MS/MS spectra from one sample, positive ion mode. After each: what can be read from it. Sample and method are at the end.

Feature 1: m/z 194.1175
107.049:25[C7H7O+ (loss of C4H9NO)] 135.044:100[C8H7O2+ (loss of C3H9N)]
Assignment: The ion is C11H16NO2+. (p = 0.99). tR 4.1 min.

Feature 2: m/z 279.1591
63.956:4 78.902:5 88.100:4 97.050:5 149.023:100[C8H5O3+] 219.058:6
Assignment: Ion C16H23O4+, likely [M+H]+ of C16H22O4; structure open. Likely class: Benzene and substituted derivatives. (p = 0.96). tR 4.2 min.
Structure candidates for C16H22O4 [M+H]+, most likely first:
- Dibutyl phthalate, CCCCOC(=O)c1ccccc1C(=O)OCCCC, p=35%
- Diisobutyl phthalate, CC(C)COC(=O)c1ccccc1C(=O)OCC(C)C, p=8%
- Octyl hydrogen phthalate, CCCCCCCCOC(=O)c1ccccc1C(=O)O, p=6%
- 2-Methyl butyl propyl phthalate, CCCOC(=O)c1ccccc1C(=O)OCC(C)CC, p=3%
- not listed, p=48%

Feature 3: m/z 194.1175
107.046:5 107.050:24[C7H7O+ (loss of C4H9NO)] 135.044:100[C8H7O2+ (loss of C3H9N)] 183.155:5 189.919:5
Assignment: The ion is C11H16NO2+. (p = 0.99). tR 4.2 min.

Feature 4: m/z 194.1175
62.917:6 71.966:6 76.947:6 107.050:14[C7H7O+ (loss of C4H9NO)] 108.070:6 135.045:100[C8H7O2+ (loss of C3H9N)] 142.108:6 171.976:6
Assignment: The ion is C11H16NO2+. (p = 0.97). tR 4.3 min.

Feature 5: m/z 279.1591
53.956:5 59.039:4 149.024:100[C8H5O3+] 219.059:5 232.962:5 246.165:5 277.141:5
Assignment: Ion C16H23O4+, likely [M+H]+ of C16H22O4; structure open. Likely class: Benzene and substituted derivatives. (p = 0.96). tR 4.4 min.
Structure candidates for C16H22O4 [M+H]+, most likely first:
- Diisobutyl phthalate, CC(C)COC(=O)c1ccccc1C(=O)OCC(C)C, p=30%
- Dibutyl phthalate, CCCCOC(=O)c1ccccc1C(=O)OCCCC, p=6%
- Octyl hydrogen phthalate, CCCCCCCCOC(=O)c1ccccc1C(=O)O, p=6%
- not listed, p=58%

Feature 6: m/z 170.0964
61.933:6 92.050:45[C6H6N+ (loss of C6H6)] 93.058:100[C6H7N+•] 170.098:32[C12H12N+ precursor]
Assignment: The ion is C12H12N+. (p = 1.00). tR 5.3 min.

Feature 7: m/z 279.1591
116.866:4 123.984:4 149.023:100[C8H5O3+] 153.963:4 219.058:4 233.047:4 248.226:4
Assignment: Ion C16H23O4+, likely [M+H]+ of C16H22O4; structure open. (p = 0.94). tR 5.6 min.
Structure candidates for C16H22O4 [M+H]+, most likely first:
- Diisobutyl phthalate, CC(C)COC(=O)c1ccccc1C(=O)OCC(C)C, p=30%
- Dibutyl phthalate, CCCCOC(=O)c1ccccc1C(=O)OCCCC, p=7%
- Octyl hydrogen phthalate, CCCCCCCCOC(=O)c1ccccc1C(=O)O, p=6%
- not listed, p=57%

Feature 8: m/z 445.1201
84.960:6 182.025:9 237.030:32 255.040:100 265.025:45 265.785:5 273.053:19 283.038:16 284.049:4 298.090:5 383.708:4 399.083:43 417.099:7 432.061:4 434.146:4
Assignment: No annotation. tR 5.8 min.

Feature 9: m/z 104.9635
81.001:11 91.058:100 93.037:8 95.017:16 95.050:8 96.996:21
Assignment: Unassigned. tR 6.1 min.

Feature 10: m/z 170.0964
86.066:7 92.050:45[C6H6N+ (loss of C6H6)] 93.058:100[C6H7N+•] 128.103:6 170.098:41[C12H12N+ precursor]
Assignment: The ion is C12H12N+. (p = 1.00). tR 6.1 min.

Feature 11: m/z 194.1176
64.037:9 72.042:10 84.960:11 100.899:9 107.050:13[C7H7O+ (loss of C4H9NO)] 135.045:100[C8H7O2+ (loss of C3H9N)]
Assignment: The ion is C11H16NO2+. (p = 0.99). tR 7.6 min.

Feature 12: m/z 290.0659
109.053:7 152.035:5[C7H6NO3+] 153.043:22[C7H7NO3+•] 170.061:8[C11H8NO+] 198.055:19[C12H8NO2+ (loss of C2H4O4)] 216.067:9 226.050:9[C13H8NO3+ (loss of CH2O2 + H2O)] 254.045:100[C14H8NO4+ (loss of 2 H2O)] 255.051:5 272.055:15[C14H10NO5+ (loss of H2O)] 290.068:5[C14H12NO6+ precursor]
Assignment: Ion C14H12NO6+, likely [M+H]+ of C14H11NO6; structure open. Likely class: Benzene and substituted derivatives. (p = 0.99). tR 7.7 min.
Structure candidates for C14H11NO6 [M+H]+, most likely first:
- 5-(3-carboxy-4-hydroxyanilino)-2-hydroxybenzoic acid, O=C(O)c1cc(Nc2ccc(O)c(C(=O)O)c2)ccc1O, p=19%
- not listed, p=81%

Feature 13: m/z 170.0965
51.021:6 84.960:7 92.050:44[C6H6N+ (loss of C6H6)] 93.058:100[C6H7N+•] 132.845:6 156.862:6 170.098:32[C12H12N+ precursor]
Assignment: The ion is C12H12N+. Likely class: Benzene and substituted derivatives. (p = 1.00). tR 7.7 min.

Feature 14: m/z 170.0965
57.032:8 84.960:13 86.892:8 92.050:87[C6H6N+ (loss of C6H6)] 93.058:100[C6H7N+•] 112.978:7 149.861:9 168.002:8 170.098:42[C12H12N+ precursor]
Assignment: The ion is C12H12N+. Likely class: Benzene and substituted derivatives. (p = 1.00). tR 7.8 min.

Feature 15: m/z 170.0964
66.012:5 84.960:9 92.050:50[C6H6N+ (loss of C6H6)] 93.058:100[C6H7N+•] 146.020:8 170.098:35[C12H12N+ precursor]
Assignment: The ion is C12H12N+. Likely class: Benzene and substituted derivatives. (p = 1.00). tR 8.0 min.

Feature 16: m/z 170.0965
53.955:6 84.960:10 92.050:33[C6H6N+ (loss of C6H6)] 93.058:100[C6H7N+•] 95.086:6 166.104:7 170.098:34[C12H12N+ precursor]
Assignment: The ion is C12H12N+. (p = 1.00). tR 8.2 min.

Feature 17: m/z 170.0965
52.946:6 84.960:7 92.050:48[C6H6N+ (loss of C6H6)] 93.058:100[C6H7N+•] 167.130:6 170.098:25[C12H12N+ precursor]
Assignment: The ion is C12H12N+. Likely class: Benzene and substituted derivatives. (p = 1.00). tR 8.2 min.

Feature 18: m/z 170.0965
84.960:8 92.050:40[C6H6N+ (loss of C6H6)] 93.058:100[C6H7N+•] 101.091:6 106.944:7 118.095:7 170.098:38[C12H12N+ precursor]
Assignment: The ion is C12H12N+. Likely class: Benzene and substituted derivatives. (p = 1.00). tR 8.3 min.

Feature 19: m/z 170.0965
84.960:11 92.050:49[C6H6N+ (loss of C6H6)] 93.058:100[C6H7N+•] 170.098:31[C12H12N+ precursor]
Assignment: The ion is C12H12N+. (p = 1.00). tR 8.4 min.

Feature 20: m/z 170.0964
54.040:6 58.053:6 92.050:48[C6H6N+ (loss of C6H6)] 93.058:100[C6H7N+•] 106.944:7 151.928:5 170.098:27[C12H12N+ precursor]
Assignment: The ion is C12H12N+. Likely class: Benzene and substituted derivatives. (p = 1.00). tR 8.7 min.

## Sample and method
Mass spectrometer: Thermo Fusion
Sample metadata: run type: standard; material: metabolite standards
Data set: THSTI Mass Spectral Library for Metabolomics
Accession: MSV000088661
